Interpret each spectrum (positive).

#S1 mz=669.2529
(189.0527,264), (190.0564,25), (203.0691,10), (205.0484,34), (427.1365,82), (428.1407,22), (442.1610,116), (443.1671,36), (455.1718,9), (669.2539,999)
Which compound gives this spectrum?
Ion C33H42NaO13+, likely [M+Na]+ of C33H42O13; structure open. Class: Furanoid lignans. Eluted at 12.6 min.
Annotated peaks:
- 189.0527 C9H10NaO3+
- 205.0484 C9H10NaO4+
- 669.2539 precursor
Candidates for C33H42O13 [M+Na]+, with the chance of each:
- 13% COc1cc(CC2COC(c3cc(OC)c(OC(CO)C(O)c4cc(OC)c(O)c(OC)c4)c(OC)c3)C2CO)cc(OC)c1O (in silico)
- 87% not listed

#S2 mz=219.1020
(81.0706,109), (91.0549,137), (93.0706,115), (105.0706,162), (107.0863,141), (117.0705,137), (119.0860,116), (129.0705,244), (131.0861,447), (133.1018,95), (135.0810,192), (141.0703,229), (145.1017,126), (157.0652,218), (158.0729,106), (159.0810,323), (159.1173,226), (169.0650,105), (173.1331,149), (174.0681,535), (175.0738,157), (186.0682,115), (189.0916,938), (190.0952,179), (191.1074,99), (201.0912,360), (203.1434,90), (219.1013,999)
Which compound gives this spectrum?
Not annotated. Eluted at 12.7 min.

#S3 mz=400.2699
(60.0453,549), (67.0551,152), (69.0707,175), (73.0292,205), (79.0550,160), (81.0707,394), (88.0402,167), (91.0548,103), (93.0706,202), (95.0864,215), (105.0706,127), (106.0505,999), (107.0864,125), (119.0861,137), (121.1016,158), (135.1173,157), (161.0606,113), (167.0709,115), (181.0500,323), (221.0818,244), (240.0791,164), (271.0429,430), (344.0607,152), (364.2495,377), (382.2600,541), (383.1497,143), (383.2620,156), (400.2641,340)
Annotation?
The ion is C21H38NO6+. Eluted at 12.7 min.
Annotated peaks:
- 60.0453 C2H6NO+
- 67.0551 C5H7+
- 69.0707 C5H9+
- 73.0292 C3H5O2+
- 79.0550 C6H7+
- 81.0707 C6H9+
- 88.0402 C3H6NO2+
- 91.0548 C7H7+
- 93.0706 C7H9+
- 95.0864 C7H11+
- 105.0706 C8H9+
- 106.0505 C3H8NO3+
- 107.0864 C8H11+
- 119.0861 C9H11+
- 121.1016 C9H13+
- 135.1173 C10H15+
- 161.0606 C10H9O2+
- 167.0709 C9H11O3+
- 181.0500 C9H9O4+
- 364.2495 C21H34NO4+
- 382.2600 C21H36NO5+

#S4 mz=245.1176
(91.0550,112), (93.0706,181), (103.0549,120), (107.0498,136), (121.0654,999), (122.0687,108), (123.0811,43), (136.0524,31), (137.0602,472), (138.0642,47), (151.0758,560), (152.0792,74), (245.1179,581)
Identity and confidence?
The ion is C15H17O3+. Class: Stilbenes. Eluted at 12.7 min.
Annotated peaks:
- 91.0550 C7H7+
- 93.0706 C7H9+
- 103.0549 C8H7+
- 107.0498 C7H7O+
- 121.0654 C8H9O+
- 123.0811 C8H11O+
- 137.0602 C8H9O2+
- 151.0758 C9H11O2+
- 245.1179 precursor

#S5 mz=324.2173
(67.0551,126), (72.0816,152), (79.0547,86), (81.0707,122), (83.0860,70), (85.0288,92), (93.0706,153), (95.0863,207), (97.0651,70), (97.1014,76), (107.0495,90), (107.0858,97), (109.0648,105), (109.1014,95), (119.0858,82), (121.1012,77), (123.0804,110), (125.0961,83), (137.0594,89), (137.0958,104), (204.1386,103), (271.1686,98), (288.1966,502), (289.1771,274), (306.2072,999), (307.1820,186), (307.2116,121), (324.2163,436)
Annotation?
The ion is C18H30NO4+. Eluted at 12.7 min.
Annotated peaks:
- 67.0551 C5H7+
- 72.0816 C4H10N+
- 79.0547 C6H7+
- 81.0707 C6H9+
- 83.0860 C6H11+
- 85.0288 C4H5O2+
- 93.0706 C7H9+
- 95.0863 C7H11+
- 97.0651 C6H9O+
- 97.1014 C7H13+
- 107.0495 C7H7O+
- 107.0858 C8H11+
- 109.0648 C7H9O+
- 109.1014 C8H13+
- 119.0858 C9H11+
- 121.1012 C9H13+
- 123.0804 C8H11O+
- 125.0961 C8H13O+
- 204.1386 C13H18NO+
- 288.1966 C18H26NO2+
- 306.2072 C18H28NO3+
- 324.2163 precursor

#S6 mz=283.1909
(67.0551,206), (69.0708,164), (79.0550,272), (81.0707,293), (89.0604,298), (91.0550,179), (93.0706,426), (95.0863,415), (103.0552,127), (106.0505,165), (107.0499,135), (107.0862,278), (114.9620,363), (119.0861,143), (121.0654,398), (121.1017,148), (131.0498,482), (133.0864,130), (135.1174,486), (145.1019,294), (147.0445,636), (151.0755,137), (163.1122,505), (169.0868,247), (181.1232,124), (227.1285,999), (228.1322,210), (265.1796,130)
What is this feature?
Ion C16H27O4+, likely [M+H]+ of C16H26O4; structure open. Eluted at 12.7 min.
Annotated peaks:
- 67.0551 C5H7+
- 69.0708 C5H9+
- 79.0550 C6H7+
- 81.0707 C6H9+
- 91.0550 C7H7+
- 93.0706 C7H9+
- 95.0863 C7H11+
- 103.0552 C8H7+
- 107.0499 C7H7O+
- 107.0862 C8H11+
- 119.0861 C9H11+
- 121.0654 C8H9O+
- 121.1017 C9H13+
- 131.0498 C9H7O+
- 135.1174 C10H15+
- 145.1019 C11H13+
- 147.0445 C9H7O2+
- 151.0755 C9H11O2+
- 163.1122 C11H15O+
- 169.0868 C9H13O3+
- 181.1232 C11H17O2+
- 227.1285 C12H19O4+

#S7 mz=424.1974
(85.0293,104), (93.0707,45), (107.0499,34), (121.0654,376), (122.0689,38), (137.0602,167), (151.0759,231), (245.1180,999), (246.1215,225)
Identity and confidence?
Ion C21H30NO8+, likely [M+NH4]+ of C21H26O8; structure open. Class: Stilbenes. Eluted at 12.7 min.
Annotated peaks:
- 85.0293 C4H5O2+
- 93.0707 C7H9+
- 121.0654 C8H9O+
- 137.0602 C8H9O2+
- 151.0759 C9H11O2+
- 245.1180 C15H17O3+

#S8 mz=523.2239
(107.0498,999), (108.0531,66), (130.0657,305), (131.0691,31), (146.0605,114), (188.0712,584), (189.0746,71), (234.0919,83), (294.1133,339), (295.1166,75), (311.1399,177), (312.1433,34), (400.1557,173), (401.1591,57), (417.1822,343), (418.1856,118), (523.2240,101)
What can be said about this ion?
Ion C32H31N2O5+, likely [M+H]+ of C32H30N2O5; structure open. Class: Indoles and derivatives. Eluted at 12.7 min.
Annotated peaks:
- 107.0498 C7H7O+
- 130.0657 C9H8N+
- 146.0605 C9H8NO+
- 188.0712 C11H10NO2+
- 234.0919 C16H12NO+
- 294.1133 C18H16NO3+
- 311.1399 C18H19N2O3+
- 400.1557 C25H22NO4+
- 417.1822 C25H25N2O4+
- 523.2240 precursor

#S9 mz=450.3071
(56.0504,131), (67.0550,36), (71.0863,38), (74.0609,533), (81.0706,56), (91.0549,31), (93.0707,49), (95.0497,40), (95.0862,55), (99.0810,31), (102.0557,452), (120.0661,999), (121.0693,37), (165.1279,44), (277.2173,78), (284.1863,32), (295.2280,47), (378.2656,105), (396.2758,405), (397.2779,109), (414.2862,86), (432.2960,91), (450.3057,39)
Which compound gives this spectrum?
Ion C22H44NO8+, likely [M+H]+ of C22H43NO8; structure open. Eluted at 12.7 min.
Annotated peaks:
- 56.0504 C3H6N+
- 74.0609 C3H8NO+
- 81.0706 C6H9+
- 93.0707 C7H9+
- 95.0862 C7H11+
- 102.0557 C4H8NO2+
- 120.0661 C4H10NO3+
- 165.1279 C11H17O+
- 378.2656 C22H36NO4+
- 396.2758 C22H38NO5+
- 414.2862 C22H40NO6+
- 450.3057 precursor
Candidates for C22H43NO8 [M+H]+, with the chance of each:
- 12% CCCCCC(O)C(O)CC(O)C(O)CCCCCCCC(=O)NC(C(=O)O)C(C)O (in silico)
- 88% not listed

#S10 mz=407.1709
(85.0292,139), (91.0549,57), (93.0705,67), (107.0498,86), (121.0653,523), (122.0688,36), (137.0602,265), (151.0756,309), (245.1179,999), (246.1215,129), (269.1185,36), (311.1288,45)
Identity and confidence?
Ion C21H27O8+, likely [M+H]+ of C21H26O8; structure open. Class: Stilbenes. Eluted at 12.7 min.
Annotated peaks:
- 85.0292 C4H5O2+
- 91.0549 C7H7+
- 93.0705 C7H9+
- 107.0498 C7H7O+
- 121.0653 C8H9O+
- 137.0602 C8H9O2+
- 151.0756 C9H11O2+
- 245.1179 C15H17O3+
- 311.1288 C19H19O4+

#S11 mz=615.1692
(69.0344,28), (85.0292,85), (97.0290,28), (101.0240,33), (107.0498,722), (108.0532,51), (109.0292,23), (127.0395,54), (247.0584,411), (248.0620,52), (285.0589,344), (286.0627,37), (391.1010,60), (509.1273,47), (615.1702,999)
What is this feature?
Ion C28H32NaO14+, likely [M+Na]+ of C28H32O14; structure open. Eluted at 12.8 min.
Annotated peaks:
- 85.0292 C4H5O2+
- 101.0240 C4H5O3+
- 107.0498 C7H7O+
- 127.0395 C6H7O3+
- 247.0584 C11H12NaO5+
- 285.0589 C10H14NaO8+
- 615.1702 precursor

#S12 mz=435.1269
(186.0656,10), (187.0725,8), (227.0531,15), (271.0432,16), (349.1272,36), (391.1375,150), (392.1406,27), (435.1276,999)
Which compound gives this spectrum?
Ion C19H24NaO10+, likely [M+Na]+ of C19H24O10; structure open. Eluted at 12.8 min.
Annotated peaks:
- 227.0531 C8H12NaO6+
- 271.0432 C9H12NaO8+
- 349.1272 C16H22NaO7+
- 391.1375 C18H24NaO8+
- 435.1276 precursor
Candidates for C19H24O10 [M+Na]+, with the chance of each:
- 45% C=CCc1ccc(OC2OC(COC(=O)CC(=O)O)C(O)C(O)C2O)c(OC)c1
- 55% not listed

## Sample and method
Organism or sample type: Cyrtopodium glutiniferum
Mass spectrometer: Q Exactive Plus
Study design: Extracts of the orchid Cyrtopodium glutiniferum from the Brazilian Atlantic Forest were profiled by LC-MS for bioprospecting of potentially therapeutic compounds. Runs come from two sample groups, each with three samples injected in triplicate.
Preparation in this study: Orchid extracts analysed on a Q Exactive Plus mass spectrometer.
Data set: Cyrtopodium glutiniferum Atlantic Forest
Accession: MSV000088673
